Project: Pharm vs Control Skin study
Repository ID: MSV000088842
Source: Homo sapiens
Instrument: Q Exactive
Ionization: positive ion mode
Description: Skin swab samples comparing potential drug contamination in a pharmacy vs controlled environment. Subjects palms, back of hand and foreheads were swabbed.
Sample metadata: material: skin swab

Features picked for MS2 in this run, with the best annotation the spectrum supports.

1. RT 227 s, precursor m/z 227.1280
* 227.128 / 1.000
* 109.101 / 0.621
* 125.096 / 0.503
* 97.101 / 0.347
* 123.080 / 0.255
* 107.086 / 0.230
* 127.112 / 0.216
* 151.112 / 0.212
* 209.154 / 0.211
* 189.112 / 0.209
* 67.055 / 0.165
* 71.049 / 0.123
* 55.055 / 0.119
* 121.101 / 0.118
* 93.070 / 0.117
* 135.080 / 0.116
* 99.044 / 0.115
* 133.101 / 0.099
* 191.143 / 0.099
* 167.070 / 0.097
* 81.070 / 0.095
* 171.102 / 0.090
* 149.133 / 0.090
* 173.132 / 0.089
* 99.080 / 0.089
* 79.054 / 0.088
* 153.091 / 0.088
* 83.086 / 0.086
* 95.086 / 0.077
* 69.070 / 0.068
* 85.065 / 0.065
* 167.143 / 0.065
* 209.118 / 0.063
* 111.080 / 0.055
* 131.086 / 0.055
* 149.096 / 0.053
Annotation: Composition C12H19O4+; not identified further.
Peaks: 55.055 C4H7+ | 67.055 C5H7+ | 69.070 C5H9+ | 71.049 C4H7O+ | 79.054 C6H7+ | 81.070 C6H9+ | 83.086 C6H11+ | 85.065 C5H9O+ | 93.070 C7H9+ | 95.086 C7H11+ | 97.101 C7H13+ | 99.044 C5H7O2+ | 99.080 C6H11O+ | 107.086 C8H11+ | 109.101 C8H13+ | 111.080 C7H11O+ | 121.101 C9H13+ | 125.096 C8H13O+ | 127.112 C8H15O+ | 131.086 C10H11+ (C2H8O4 lost) | 133.101 C10H13+ (C2H6O4 lost) | 135.080 C9H11O+ (C3H8O3 lost) | 149.096 C10H13O+ (C2H6O3 lost) | 149.133 C11H17+ (CH2O4 lost) | 151.112 C10H15O+ (C2H4O3 lost) | 153.091 C9H13O2+ (C3H6O2 lost) | 167.070 C9H11O3+ (C3H8O lost) | 171.102 C9H15O3+ (C3H4O lost) | 189.112 C9H17O4+ (C3H2 lost) | 209.118 C12H17O3+ (H2O lost) | 227.128 C12H19O4+ (precursor)

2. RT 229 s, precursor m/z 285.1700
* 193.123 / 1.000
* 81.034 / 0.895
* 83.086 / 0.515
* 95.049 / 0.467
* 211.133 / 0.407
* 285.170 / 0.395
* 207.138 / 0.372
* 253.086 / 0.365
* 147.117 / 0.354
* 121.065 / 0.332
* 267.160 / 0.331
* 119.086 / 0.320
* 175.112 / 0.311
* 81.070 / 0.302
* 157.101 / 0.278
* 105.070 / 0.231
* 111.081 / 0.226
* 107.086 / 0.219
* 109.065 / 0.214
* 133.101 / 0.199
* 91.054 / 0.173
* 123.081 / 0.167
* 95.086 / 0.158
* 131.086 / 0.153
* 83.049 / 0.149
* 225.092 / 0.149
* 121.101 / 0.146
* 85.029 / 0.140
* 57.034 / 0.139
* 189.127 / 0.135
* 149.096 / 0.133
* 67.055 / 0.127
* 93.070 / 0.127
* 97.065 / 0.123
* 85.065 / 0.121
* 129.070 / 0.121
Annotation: C15H25O5+; most likely C15H24O5 as [M+H]+. No structure assigned.
Peaks: 57.034 C3H5O+ | 67.055 C5H7+ | 81.034 C5H5O+ | 81.070 C6H9+ | 83.049 C5H7O+ | 83.086 C6H11+ | 85.029 C4H5O2+ | 85.065 C5H9O+ | 91.054 C7H7+ | 93.070 C7H9+ | 95.049 C6H7O+ | 95.086 C7H11+ | 97.065 C6H9O+ | 105.070 C8H9+ | 107.086 C8H11+ | 109.065 C7H9O+ | 111.081 C7H11O+ | 119.086 C9H11+ | 121.065 C8H9O+ | 121.101 C9H13+ | 129.070 C10H9+ | 131.086 C10H11+ | 133.101 C10H13+ | 147.117 C11H15+ | 149.096 C10H13O+ | 157.101 C12H13+ | 175.112 C12H15O+ | 189.127 C13H17O+ (C2H8O4 lost) | 193.123 C12H17O2+ (C3H8O3 lost) | 207.138 C13H19O2+ (C2H6O3 lost) | 211.133 C12H19O3+ (C3H6O2 lost) | 267.160 C15H23O4+ (H2O lost) | 285.170 C15H25O5+ (precursor)
Ranked candidates for C15H24O5 [M+H]+: 11% O=C(CCCCCCCc1ccco1)OCC(O)CO (in silico) | 10% CCC=CCC1C(=O)CCC1CC(=O)OCC(O)CO | 79% other

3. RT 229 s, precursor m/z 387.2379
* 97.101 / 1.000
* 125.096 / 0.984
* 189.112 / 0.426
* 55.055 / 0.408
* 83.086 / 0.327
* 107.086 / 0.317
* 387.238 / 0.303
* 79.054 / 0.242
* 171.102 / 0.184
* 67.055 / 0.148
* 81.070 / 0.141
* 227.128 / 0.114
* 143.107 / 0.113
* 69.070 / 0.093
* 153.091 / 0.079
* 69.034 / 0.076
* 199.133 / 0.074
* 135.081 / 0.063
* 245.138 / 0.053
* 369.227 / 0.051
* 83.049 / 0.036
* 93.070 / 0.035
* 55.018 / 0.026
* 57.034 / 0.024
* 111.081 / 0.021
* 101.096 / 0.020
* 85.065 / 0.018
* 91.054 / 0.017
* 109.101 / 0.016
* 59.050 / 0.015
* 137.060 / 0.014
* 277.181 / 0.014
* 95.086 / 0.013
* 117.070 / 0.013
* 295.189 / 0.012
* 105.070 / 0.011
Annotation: Composition C20H35O7+; not identified further.
Peaks: 55.055 C4H7+ | 67.055 C5H7+ | 69.034 C4H5O+ | 69.070 C5H9+ | 79.054 C6H7+ | 81.070 C6H9+ | 83.086 C6H11+ | 97.101 C7H13+ | 107.086 C8H11+ | 125.096 C8H13O+ | 135.081 C9H11O+ | 143.107 C8H15O2+ | 153.091 C9H13O2+ | 171.102 C9H15O3+ | 189.112 C9H17O4+ | 199.133 C11H19O3+ | 227.128 C12H19O4+ | 245.138 C12H21O5+ | 369.227 C20H33O6+ (H2O lost) | 387.238 C20H35O7+ (precursor)

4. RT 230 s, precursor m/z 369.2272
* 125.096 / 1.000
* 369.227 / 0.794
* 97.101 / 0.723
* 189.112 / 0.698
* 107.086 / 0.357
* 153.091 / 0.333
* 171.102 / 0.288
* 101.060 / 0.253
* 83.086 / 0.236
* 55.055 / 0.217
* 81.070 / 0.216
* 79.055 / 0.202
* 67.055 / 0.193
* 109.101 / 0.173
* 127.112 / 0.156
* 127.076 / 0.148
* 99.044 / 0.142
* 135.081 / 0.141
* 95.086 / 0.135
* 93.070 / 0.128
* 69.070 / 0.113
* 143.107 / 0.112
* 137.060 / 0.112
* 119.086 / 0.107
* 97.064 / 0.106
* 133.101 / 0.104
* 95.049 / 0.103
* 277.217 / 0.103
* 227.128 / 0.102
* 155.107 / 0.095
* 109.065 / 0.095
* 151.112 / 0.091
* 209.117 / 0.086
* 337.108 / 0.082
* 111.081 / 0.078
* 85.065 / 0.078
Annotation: Composition C20H33O6+; not identified further.
Peaks: 55.055 C4H7+ | 67.055 C5H7+ | 69.070 C5H9+ | 79.055 C6H7+ | 81.070 C6H9+ | 83.086 C6H11+ | 85.065 C5H9O+ | 93.070 C7H9+ | 95.049 C6H7O+ | 95.086 C7H11+ | 97.064 C6H9O+ | 97.101 C7H13+ | 99.044 C5H7O2+ | 101.060 C5H9O2+ | 107.086 C8H11+ | 109.065 C7H9O+ | 109.101 C8H13+ | 111.081 C7H11O+ | 119.086 C9H11+ | 125.096 C8H13O+ | 127.076 C7H11O2+ | 127.112 C8H15O+ | 133.101 C10H13+ | 135.081 C9H11O+ | 137.060 C8H9O2+ | 143.107 C8H15O2+ | 151.112 C10H15O+ | 153.091 C9H13O2+ | 155.107 C9H15O2+ | 171.102 C9H15O3+ | 189.112 C9H17O4+ | 209.117 C12H17O3+ | 227.128 C12H19O4+ | 277.217 C18H29O2+ (C2H4O4 lost) | 369.227 C20H33O6+ (precursor)

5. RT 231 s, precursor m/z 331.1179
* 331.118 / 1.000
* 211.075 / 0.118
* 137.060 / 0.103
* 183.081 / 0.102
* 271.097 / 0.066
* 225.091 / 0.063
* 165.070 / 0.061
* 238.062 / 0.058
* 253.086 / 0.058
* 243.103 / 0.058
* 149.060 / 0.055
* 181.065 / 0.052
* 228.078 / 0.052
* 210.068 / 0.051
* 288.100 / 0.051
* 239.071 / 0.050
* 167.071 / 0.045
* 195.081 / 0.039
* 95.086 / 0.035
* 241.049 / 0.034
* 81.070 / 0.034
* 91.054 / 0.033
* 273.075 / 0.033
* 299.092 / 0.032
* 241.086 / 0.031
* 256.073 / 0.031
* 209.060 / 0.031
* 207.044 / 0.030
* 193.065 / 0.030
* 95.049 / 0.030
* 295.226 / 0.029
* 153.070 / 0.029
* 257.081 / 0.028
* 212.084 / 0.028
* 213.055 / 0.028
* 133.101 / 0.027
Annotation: C18H19O6+; most likely C18H18O6 as [M+H]+. No structure assigned.
Peaks: 81.070 C6H9+ | 91.054 C7H7+ | 95.049 C6H7O+ | 95.086 C7H11+ | 133.101 C10H13+ | 137.060 C8H9O2+ | 149.060 C9H9O2+ | 153.070 C12H9+ | 165.070 C13H9+ | 167.071 C9H11O3+ | 181.065 C13H9O+ | 183.081 C13H11O+ | 193.065 C14H9O+ | 195.081 C14H11O+ | 209.060 C14H9O2+ | 210.068 C14H10O2+• | 211.075 C14H11O2+ | 212.084 C14H12O2+• | 213.055 C13H9O3+ | 225.091 C15H13O2+ | 228.078 C14H12O3+• | 238.062 C15H10O3+• | 239.071 C15H11O3+ (C3H8O3 lost) | 241.049 C14H9O4+ (C4H10O2 lost) | 241.086 C15H13O3+ (C3H6O3 lost) | 243.103 C15H15O3+ (C3H4O3 lost) | 253.086 C16H13O3+ (C2H6O3 lost) | 256.073 C15H12O4+• | 257.081 C15H13O4+ (C3H6O2 lost) | 271.097 C16H15O4+ (C2H4O2 lost) | 273.075 C15H13O5+ (C3H6O lost) | 288.100 C16H16O5+• | 299.092 C17H15O5+ (CH4O lost) | 331.118 C18H19O6+ (precursor)

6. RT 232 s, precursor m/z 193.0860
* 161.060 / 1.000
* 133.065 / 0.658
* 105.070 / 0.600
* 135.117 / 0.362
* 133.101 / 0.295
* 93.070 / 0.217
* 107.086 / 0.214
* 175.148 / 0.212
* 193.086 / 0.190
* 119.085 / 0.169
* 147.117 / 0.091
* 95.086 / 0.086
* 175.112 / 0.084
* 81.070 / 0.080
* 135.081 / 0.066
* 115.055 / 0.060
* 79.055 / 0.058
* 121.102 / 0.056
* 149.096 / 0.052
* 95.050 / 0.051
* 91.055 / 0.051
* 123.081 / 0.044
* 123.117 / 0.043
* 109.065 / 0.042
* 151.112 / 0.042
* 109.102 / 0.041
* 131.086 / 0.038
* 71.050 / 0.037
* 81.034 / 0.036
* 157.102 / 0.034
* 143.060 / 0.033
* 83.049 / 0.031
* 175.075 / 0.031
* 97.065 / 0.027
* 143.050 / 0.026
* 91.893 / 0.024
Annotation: Composition C11H13O3+; not identified further.
Peaks: 79.055 C6H7+ | 81.070 C6H9+ | 91.055 C7H7+ | 93.070 C7H9+ | 95.050 C6H7O+ (C5H6O2 lost) | 95.086 C7H11+ (C4H2O3 lost) | 105.070 C8H9+ (C3H4O3 lost) | 107.086 C8H11+ (C3H2O3 lost) | 109.065 C7H9O+ (C4H4O2 lost) | 109.102 C8H13+ (C3O3 lost) | 115.055 C9H7+ (C2H6O3 lost) | 119.085 C9H11+ (C2H2O3 lost) | 121.102 C9H13+ (C2O3 lost) | 133.065 C9H9O+ (C2H4O2 lost) | 135.081 C9H11O+ (C2H2O2 lost) | 149.096 C10H13O+ (CO2 lost) | 161.060 C10H9O2+ (CH4O lost) | 193.086 C11H13O3+ (precursor)

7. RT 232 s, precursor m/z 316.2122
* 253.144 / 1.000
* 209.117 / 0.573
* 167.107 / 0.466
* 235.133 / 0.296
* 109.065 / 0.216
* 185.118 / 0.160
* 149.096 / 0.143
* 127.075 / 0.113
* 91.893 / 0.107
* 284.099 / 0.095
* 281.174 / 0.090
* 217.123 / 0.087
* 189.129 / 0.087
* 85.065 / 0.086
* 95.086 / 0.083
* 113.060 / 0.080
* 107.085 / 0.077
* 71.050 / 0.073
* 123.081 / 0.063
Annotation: C16H30NO5+; most likely C16H26O5 as [M+NH4]+. No structure assigned.
Peaks: 71.050 C4H7O+ | 85.065 C5H9O+ | 95.086 C7H11+ | 107.085 C8H11+ | 109.065 C7H9O+ | 113.060 C6H9O2+ | 127.075 C7H11O2+ | 149.096 C10H13O+ | 167.107 C10H15O2+ | 185.118 C10H17O3+ | 217.123 C14H17O2+ (C2H13NO3 lost) | 235.133 C14H19O3+ (C2H11NO2 lost) | 253.144 C14H21O4+ (C2H9NO lost) | 281.174 C16H25O4+ (H2O + NH3 lost)

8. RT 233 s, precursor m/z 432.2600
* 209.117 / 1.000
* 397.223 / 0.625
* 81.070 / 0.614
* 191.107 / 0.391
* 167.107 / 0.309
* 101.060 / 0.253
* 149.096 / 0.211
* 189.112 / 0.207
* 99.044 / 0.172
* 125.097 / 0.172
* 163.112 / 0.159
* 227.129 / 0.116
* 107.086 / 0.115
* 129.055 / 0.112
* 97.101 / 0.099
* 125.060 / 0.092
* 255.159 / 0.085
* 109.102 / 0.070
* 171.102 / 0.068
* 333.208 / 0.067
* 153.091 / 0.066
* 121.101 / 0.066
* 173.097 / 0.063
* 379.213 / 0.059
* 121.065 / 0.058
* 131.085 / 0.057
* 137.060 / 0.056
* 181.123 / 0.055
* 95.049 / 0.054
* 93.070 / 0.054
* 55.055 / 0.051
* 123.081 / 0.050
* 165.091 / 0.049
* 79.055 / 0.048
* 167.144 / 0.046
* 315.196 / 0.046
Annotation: C21H38NO8+; most likely C21H34O8 as [M+NH4]+. No structure assigned.
Peaks: 55.055 C4H7+ | 79.055 C6H7+ | 81.070 C6H9+ | 93.070 C7H9+ | 95.049 C6H7O+ | 97.101 C7H13+ | 99.044 C5H7O2+ | 101.060 C5H9O2+ | 107.086 C8H11+ | 109.102 C8H13+ | 121.065 C8H9O+ | 121.101 C9H13+ | 125.060 C7H9O2+ | 125.097 C8H13O+ | 129.055 C6H9O3+ | 131.085 C10H11+ | 137.060 C8H9O2+ | 149.096 C10H13O+ | 153.091 C9H13O2+ | 163.112 C11H15O+ | 165.091 C10H13O2+ | 167.107 C10H15O2+ | 167.144 C11H19O+ | 171.102 C9H15O3+ | 173.097 C12H13O+ | 181.123 C11H17O2+ | 189.112 C9H17O4+ | 191.107 C12H15O2+ | 209.117 C12H17O3+ | 227.129 C12H19O4+ | 255.159 C14H23O4+ | 315.196 C20H27O3+ | 379.213 C21H31O6+ (2 H2O + NH3 lost) | 397.223 C21H33O7+ (H2O + NH3 lost)

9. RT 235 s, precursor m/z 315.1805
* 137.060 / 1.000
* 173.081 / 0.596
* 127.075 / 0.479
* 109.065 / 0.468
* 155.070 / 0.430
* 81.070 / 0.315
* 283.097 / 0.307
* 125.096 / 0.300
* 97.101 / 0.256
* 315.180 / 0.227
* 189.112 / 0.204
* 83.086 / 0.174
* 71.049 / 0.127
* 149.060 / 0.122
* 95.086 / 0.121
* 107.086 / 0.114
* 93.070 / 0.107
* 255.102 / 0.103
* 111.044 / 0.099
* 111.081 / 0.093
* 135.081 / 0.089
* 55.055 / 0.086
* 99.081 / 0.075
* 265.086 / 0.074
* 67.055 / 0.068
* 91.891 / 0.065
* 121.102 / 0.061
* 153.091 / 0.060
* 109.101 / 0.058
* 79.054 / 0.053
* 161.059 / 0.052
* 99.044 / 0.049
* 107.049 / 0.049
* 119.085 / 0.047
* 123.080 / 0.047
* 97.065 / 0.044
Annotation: Composition C16H27O6+; not identified further.
Peaks: 55.055 C4H7+ | 67.055 C5H7+ | 71.049 C4H7O+ | 79.054 C6H7+ | 81.070 C6H9+ | 83.086 C6H11+ | 93.070 C7H9+ | 95.086 C7H11+ | 97.065 C6H9O+ | 97.101 C7H13+ | 99.044 C5H7O2+ | 99.081 C6H11O+ | 107.049 C7H7O+ | 107.086 C8H11+ | 109.065 C7H9O+ | 109.101 C8H13+ | 111.044 C6H7O2+ | 111.081 C7H11O+ | 119.085 C9H11+ | 121.102 C9H13+ | 125.096 C8H13O+ | 127.075 C7H11O2+ | 135.081 C9H11O+ | 137.060 C8H9O2+ | 149.060 C9H9O2+ | 153.091 C9H13O2+ | 155.070 C8H11O3+ | 161.059 C10H9O2+ | 173.081 C8H13O4+ | 189.112 C9H17O4+ | 315.180 C16H27O6+ (precursor)

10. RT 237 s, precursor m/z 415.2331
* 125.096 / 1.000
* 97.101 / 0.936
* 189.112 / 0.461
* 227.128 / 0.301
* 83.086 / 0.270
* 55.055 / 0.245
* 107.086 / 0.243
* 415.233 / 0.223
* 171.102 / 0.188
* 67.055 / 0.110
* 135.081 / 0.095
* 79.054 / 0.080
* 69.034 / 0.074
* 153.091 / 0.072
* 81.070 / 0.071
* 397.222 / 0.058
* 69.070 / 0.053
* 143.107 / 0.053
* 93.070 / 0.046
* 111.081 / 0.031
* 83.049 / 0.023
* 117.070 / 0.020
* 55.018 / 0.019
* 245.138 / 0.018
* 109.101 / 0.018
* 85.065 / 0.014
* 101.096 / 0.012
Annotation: Composition C21H35O8+; not identified further.
Peaks: 55.055 C4H7+ | 67.055 C5H7+ | 69.034 C4H5O+ | 69.070 C5H9+ | 79.054 C6H7+ | 81.070 C6H9+ | 83.086 C6H11+ | 93.070 C7H9+ | 97.101 C7H13+ | 107.086 C8H11+ | 125.096 C8H13O+ | 135.081 C9H11O+ | 143.107 C8H15O2+ | 153.091 C9H13O2+ | 171.102 C9H15O3+ | 189.112 C9H17O4+ | 227.128 C12H19O4+ | 397.222 C21H33O7+ (H2O lost) | 415.233 C21H35O8+ (precursor)

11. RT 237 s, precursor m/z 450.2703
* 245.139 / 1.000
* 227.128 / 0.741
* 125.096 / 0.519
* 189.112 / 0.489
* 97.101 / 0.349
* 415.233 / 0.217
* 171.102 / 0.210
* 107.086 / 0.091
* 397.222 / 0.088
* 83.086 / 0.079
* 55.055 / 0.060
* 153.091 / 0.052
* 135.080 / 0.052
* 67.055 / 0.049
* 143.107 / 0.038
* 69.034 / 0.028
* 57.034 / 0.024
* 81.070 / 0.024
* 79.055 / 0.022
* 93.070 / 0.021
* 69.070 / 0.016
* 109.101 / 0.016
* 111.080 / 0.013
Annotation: Ion formula probably C21H40NO9+.
Peaks: 55.055 C4H7+ | 67.055 C5H7+ | 83.086 C6H11+ | 97.101 C7H13+ | 107.086 C8H11+ | 125.096 C8H13O+ | 135.080 C9H11O+ | 153.091 C9H13O2+ | 171.102 C9H15O3+ | 189.112 C9H17O4+ | 227.128 C12H19O4+ | 245.139 C12H21O5+ | 397.222 C21H33O7+ (2 H2O + NH3 lost) | 415.233 C21H35O8+ (H2O + NH3 lost)

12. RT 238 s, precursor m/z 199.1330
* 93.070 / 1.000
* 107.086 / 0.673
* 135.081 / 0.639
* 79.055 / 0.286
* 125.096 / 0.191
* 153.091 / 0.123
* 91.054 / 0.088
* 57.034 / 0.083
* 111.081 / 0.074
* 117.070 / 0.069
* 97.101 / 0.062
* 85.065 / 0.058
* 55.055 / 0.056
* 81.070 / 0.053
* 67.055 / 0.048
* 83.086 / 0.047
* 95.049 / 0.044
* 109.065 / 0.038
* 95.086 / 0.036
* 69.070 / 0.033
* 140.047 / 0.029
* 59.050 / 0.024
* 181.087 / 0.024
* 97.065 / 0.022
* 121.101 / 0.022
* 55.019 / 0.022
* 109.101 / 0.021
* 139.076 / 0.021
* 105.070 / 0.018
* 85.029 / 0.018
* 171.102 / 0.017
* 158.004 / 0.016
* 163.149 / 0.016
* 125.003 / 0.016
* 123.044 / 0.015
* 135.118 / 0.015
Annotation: Composition C11H19O3+; not identified further.
Peaks: 55.055 C4H7+ | 57.034 C3H5O+ | 67.055 C5H7+ | 79.055 C6H7+ | 81.070 C6H9+ | 83.086 C6H11+ | 85.065 C5H9O+ | 91.054 C7H7+ | 93.070 C7H9+ | 95.049 C6H7O+ | 97.101 C7H13+ | 107.086 C8H11+ (C3H8O3 lost) | 111.081 C7H11O+ (C4H8O2 lost) | 117.070 C9H9+ (C2H10O3 lost) | 125.096 C8H13O+ (C3H6O2 lost) | 135.081 C9H11O+ (C2H8O2 lost) | 153.091 C9H13O2+ (C2H6O lost)

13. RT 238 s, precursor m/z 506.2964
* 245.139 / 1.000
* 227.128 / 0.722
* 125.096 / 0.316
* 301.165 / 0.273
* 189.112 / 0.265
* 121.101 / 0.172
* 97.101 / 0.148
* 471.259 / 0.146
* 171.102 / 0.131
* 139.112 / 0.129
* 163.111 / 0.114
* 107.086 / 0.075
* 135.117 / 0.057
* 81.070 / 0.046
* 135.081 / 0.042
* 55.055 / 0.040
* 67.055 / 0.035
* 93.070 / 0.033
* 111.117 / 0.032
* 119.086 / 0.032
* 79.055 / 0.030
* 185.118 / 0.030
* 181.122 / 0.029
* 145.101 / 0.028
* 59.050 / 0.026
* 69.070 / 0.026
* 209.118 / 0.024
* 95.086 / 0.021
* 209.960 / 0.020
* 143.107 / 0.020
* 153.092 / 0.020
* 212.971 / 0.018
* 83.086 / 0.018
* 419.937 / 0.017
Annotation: Composition C24H44NO10+; not identified further.
Peaks: 81.070 C6H9+ | 97.101 C7H13+ | 107.086 C8H11+ | 121.101 C9H13+ | 125.096 C8H13O+ | 135.081 C9H11O+ | 135.117 C10H15+ | 139.112 C9H15O+ | 163.111 C11H15O+ | 171.102 C9H15O3+ | 189.112 C9H17O4+ | 227.128 C12H19O4+ | 245.139 C12H21O5+ | 301.165 C15H25O6+ | 471.259 C24H39O9+ (H2O + NH3 lost)

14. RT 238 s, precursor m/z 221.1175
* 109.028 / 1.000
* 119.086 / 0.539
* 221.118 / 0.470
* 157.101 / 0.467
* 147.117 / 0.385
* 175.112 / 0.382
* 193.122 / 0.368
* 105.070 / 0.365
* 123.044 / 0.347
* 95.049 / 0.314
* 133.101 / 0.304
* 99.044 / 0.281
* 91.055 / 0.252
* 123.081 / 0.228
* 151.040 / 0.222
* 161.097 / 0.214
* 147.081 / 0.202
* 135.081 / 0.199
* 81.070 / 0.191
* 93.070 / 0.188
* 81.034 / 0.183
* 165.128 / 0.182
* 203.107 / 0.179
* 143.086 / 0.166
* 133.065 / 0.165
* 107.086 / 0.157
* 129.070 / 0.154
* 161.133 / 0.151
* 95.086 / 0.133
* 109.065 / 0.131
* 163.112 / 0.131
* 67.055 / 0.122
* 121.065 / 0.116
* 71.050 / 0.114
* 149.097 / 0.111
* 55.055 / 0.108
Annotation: Composition C13H17O3+; not identified further.
Peaks: 55.055 C4H7+ | 67.055 C5H7+ | 71.050 C4H7O+ | 81.034 C5H5O+ | 81.070 C6H9+ | 91.055 C7H7+ | 93.070 C7H9+ | 95.049 C6H7O+ | 95.086 C7H11+ | 99.044 C5H7O2+ | 105.070 C8H9+ | 107.086 C8H11+ | 109.028 C6H5O2+ | 109.065 C7H9O+ | 119.086 C9H11+ | 121.065 C8H9O+ | 123.044 C7H7O2+ (C6H10O lost) | 129.070 C10H9+ (C3H8O3 lost) | 133.065 C9H9O+ (C4H8O2 lost) | 133.101 C10H13+ (C3H4O3 lost) | 135.081 C9H11O+ (C4H6O2 lost) | 143.086 C11H11+ (C2H6O3 lost) | 147.081 C10H11O+ (C3H6O2 lost) | 147.117 C11H15+ (C2H2O3 lost) | 149.097 C10H13O+ (C3H4O2 lost) | 151.040 C8H7O3+ (C5H10 lost) | 157.101 C12H13+ (CH2O2 + H2O lost) | 161.097 C11H13O+ (C2H4O2 lost) | 163.112 C11H15O+ (C2H2O2 lost) | 165.128 C11H17O+ (C2O2 lost) | 175.112 C12H15O+ (CH2O2 lost) | 193.122 C12H17O2+ (CO lost) | 203.107 C13H15O2+ (H2O lost) | 221.118 C13H17O3+ (precursor)
Ranked candidates for C13H18O4 [M+H-H2O]+: 37% 8-(5-formylfuran-2-yl)octanoic acid, O=Cc1ccc(CCCCCCCC(=O)O)o1 | 63% other

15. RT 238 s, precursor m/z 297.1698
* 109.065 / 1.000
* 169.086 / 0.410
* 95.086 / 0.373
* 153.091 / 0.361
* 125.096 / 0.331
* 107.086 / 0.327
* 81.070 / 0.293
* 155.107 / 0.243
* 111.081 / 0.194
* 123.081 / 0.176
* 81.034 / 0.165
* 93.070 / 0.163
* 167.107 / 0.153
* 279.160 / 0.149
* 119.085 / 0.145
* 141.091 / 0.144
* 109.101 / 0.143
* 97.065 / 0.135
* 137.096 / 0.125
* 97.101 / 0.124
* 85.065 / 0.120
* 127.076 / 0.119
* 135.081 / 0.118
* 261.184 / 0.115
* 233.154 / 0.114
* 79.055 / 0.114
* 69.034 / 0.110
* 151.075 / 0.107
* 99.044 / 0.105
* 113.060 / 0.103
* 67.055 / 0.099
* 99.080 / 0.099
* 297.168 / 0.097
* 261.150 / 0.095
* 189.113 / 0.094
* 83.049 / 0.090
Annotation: Composition C16H25O5+; not identified further.
Peaks: 67.055 C5H7+ | 69.034 C4H5O+ | 79.055 C6H7+ | 81.034 C5H5O+ | 81.070 C6H9+ | 83.049 C5H7O+ | 85.065 C5H9O+ | 93.070 C7H9+ | 95.086 C7H11+ | 97.065 C6H9O+ | 97.101 C7H13+ | 99.044 C5H7O2+ | 99.080 C6H11O+ | 107.086 C8H11+ | 109.065 C7H9O+ | 109.101 C8H13+ | 111.081 C7H11O+ | 113.060 C6H9O2+ | 119.085 C9H11+ | 125.096 C8H13O+ | 127.076 C7H11O2+ | 135.081 C9H11O+ | 137.096 C9H13O+ | 141.091 C8H13O2+ | 151.075 C9H11O2+ | 153.091 C9H13O2+ | 155.107 C9H15O2+ | 167.107 C10H15O2+ | 169.086 C9H13O3+ | 189.113 C9H17O4+ | 233.154 C15H21O2+ (CH2O2 + H2O lost) | 261.150 C16H21O3+ (2 H2O lost) | 279.160 C16H23O4+ (H2O lost) | 297.168 C16H25O5+ (precursor)

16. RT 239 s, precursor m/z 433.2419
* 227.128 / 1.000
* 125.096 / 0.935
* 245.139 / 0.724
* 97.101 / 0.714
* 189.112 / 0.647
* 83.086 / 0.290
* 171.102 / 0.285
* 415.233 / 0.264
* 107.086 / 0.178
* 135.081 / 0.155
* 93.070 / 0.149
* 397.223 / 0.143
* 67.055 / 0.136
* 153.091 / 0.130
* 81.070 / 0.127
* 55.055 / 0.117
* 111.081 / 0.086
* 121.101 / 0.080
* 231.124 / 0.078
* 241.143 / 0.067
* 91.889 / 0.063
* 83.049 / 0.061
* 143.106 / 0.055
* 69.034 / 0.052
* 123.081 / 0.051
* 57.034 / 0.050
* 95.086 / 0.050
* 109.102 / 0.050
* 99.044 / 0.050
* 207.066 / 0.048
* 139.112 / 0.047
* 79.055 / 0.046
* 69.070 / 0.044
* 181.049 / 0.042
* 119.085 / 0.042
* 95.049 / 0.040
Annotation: Ion formula probably C21H37O9+.
Peaks: 55.055 C4H7+ | 57.034 C3H5O+ | 67.055 C5H7+ | 69.034 C4H5O+ | 69.070 C5H9+ | 79.055 C6H7+ | 81.070 C6H9+ | 83.049 C5H7O+ | 83.086 C6H11+ | 93.070 C7H9+ | 95.086 C7H11+ | 97.101 C7H13+ | 99.044 C5H7O2+ | 107.086 C8H11+ | 109.102 C8H13+ | 111.081 C7H11O+ | 119.085 C9H11+ | 121.101 C9H13+ | 125.096 C8H13O+ | 135.081 C9H11O+ | 139.112 C9H15O+ | 143.106 C8H15O2+ | 153.091 C9H13O2+ | 171.102 C9H15O3+ | 181.049 C9H9O4+ | 189.112 C9H17O4+ | 207.066 C11H11O4+ | 227.128 C12H19O4+ | 241.143 C13H21O4+ | 245.139 C12H21O5+ | 397.223 C21H33O7+ (2 H2O lost) | 415.233 C21H35O8+ (H2O lost)

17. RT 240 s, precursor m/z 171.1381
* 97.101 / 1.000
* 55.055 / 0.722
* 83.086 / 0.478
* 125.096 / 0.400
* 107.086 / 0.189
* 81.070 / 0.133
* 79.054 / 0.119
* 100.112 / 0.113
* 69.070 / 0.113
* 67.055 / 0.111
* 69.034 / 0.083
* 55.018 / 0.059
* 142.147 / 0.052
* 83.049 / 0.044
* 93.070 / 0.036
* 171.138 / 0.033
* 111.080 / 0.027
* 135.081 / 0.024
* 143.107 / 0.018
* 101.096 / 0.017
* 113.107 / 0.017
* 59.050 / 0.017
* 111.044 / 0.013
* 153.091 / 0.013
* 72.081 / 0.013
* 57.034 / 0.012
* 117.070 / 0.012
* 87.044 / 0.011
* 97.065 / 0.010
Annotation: Composition C10H19O2+; not identified further. May be an in-source fragment.
Peaks: 55.018 C3H3O+ | 55.055 C4H7+ | 67.055 C5H7+ | 69.034 C4H5O+ | 69.070 C5H9+ | 79.054 C6H7+ (C4H12O2 lost) | 81.070 C6H9+ (C4H10O2 lost) | 83.049 C5H7O+ (C5H12O lost) | 83.086 C6H11+ (C4H8O2 lost) | 97.101 C7H13+ (C3H6O2 lost) | 107.086 C8H11+ (C2H8O2 lost) | 125.096 C8H13O+ (C2H6O lost) | 171.138 C10H19O2+ (precursor)

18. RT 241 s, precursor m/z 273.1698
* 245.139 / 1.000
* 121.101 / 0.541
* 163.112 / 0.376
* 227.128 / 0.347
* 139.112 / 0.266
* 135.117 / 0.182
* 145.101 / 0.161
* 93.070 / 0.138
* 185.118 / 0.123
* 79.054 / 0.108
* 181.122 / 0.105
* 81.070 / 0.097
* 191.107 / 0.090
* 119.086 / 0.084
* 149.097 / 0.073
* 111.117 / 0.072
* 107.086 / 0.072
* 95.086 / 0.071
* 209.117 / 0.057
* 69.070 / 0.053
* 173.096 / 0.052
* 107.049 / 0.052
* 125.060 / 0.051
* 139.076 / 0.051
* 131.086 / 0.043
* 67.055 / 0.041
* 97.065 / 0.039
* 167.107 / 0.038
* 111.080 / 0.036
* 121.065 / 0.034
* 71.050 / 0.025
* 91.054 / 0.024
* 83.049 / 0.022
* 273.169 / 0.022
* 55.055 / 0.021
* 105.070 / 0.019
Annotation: C14H25O5+; most likely C14H24O5 as [M+H]+. No structure assigned.
Peaks: 67.055 C5H7+ | 69.070 C5H9+ | 79.054 C6H7+ | 81.070 C6H9+ | 93.070 C7H9+ | 95.086 C7H11+ | 107.049 C7H7O+ | 107.086 C8H11+ | 111.117 C8H15+ | 119.086 C9H11+ | 121.101 C9H13+ | 125.060 C7H9O2+ | 131.086 C10H11+ | 135.117 C10H15+ | 139.076 C8H11O2+ | 139.112 C9H15O+ | 145.101 C11H13+ | 149.097 C10H13O+ | 163.112 C11H15O+ | 173.096 C12H13O+ | 181.122 C11H17O2+ (C3H8O3 lost) | 185.118 C10H17O3+ (C4H8O2 lost) | 191.107 C12H15O2+ (C2H10O3 lost) | 209.117 C12H17O3+ (C2H8O2 lost) | 227.128 C12H19O4+ (C2H6O lost) | 245.139 C12H21O5+ (C2H4 lost) | 273.169 C14H25O5+ (precursor)
